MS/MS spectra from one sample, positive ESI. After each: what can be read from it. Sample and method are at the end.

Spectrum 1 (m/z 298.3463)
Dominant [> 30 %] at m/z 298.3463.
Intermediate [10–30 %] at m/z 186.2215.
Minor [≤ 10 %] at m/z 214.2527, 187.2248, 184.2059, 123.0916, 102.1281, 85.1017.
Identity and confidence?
Composition C20H44N+; not identified further. Class: Organonitrogen compounds. Elutes at 8.9 min.
Peak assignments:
- 298.3463 precursor
- 186.2215 C12H28N+
- 102.1281 C6H16N+

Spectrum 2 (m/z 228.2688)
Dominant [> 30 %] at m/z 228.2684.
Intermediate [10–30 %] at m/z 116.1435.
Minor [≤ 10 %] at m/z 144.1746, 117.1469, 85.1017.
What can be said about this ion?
Composition C15H34N+; not identified further. Class: Organonitrogen compounds. Elutes at 8.9 min.
Peak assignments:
- 228.2684 precursor
- 116.1435 C7H18N+

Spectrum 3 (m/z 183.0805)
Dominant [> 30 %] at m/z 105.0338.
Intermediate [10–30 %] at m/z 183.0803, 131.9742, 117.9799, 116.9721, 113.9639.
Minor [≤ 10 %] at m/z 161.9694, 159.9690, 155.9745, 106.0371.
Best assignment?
Composition C11H12NaO+; not identified further. Another ion of the same compound would help confirm this. Elutes at 9.0 min.
Peak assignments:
- 183.0803 precursor
- 105.0338 C7H5O+ loss of C4H7Na

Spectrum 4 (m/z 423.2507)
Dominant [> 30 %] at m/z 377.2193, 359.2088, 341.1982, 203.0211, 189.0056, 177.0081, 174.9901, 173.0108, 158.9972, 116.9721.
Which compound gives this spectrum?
Unknown. Elutes at 9.0 min.

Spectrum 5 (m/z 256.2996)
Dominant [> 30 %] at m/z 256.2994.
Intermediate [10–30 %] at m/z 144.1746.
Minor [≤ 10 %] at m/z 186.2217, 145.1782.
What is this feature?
Composition C17H38N+; not identified further. Class: Organonitrogen compounds. Elutes at 9.0 min.
Peak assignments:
- 256.2994 precursor
- 186.2217 C12H28N+ loss of C5H10
- 144.1746 C9H22N+

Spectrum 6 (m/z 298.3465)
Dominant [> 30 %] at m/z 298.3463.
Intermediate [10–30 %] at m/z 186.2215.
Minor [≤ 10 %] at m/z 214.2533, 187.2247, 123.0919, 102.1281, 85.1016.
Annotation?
Composition C20H44N+; not identified further. Class: Organonitrogen compounds. Elutes at 9.0 min.
Peak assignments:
- 298.3463 precursor
- 186.2215 C12H28N+
- 102.1281 C6H16N+

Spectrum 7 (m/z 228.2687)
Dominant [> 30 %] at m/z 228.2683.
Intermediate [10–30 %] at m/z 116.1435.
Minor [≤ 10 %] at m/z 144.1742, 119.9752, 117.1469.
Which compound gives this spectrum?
Composition C15H34N+; not identified further. Class: Organonitrogen compounds. Elutes at 9.0 min.
Peak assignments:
- 228.2683 precursor
- 116.1435 C7H18N+

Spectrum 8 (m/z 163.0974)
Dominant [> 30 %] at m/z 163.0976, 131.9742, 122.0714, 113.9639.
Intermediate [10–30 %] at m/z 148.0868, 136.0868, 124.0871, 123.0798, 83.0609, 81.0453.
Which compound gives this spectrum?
Composition C8H11N4+; not identified further. Elutes at 9.0 min.
Peak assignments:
- 163.0976 precursor
- 136.0868 C7H10N3+ loss of HCN
- 124.0871 C6H10N3+ loss of C2HN
- 122.0714 C6H8N3+ loss of C2H3N
- 83.0609 C4H7N2+ loss of C4H4N2
- 81.0453 C4H5N2+ loss of C4H6N2

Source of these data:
Organism: Homo sapiens
Instrument: Q Exactive
Preparation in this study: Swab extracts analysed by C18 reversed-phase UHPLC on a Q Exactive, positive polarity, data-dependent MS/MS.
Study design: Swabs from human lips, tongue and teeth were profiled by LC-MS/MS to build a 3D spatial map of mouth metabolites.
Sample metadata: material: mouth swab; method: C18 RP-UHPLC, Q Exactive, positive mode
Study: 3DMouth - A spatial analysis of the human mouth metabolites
Tags: Human, Swab, Mouth, Teeth
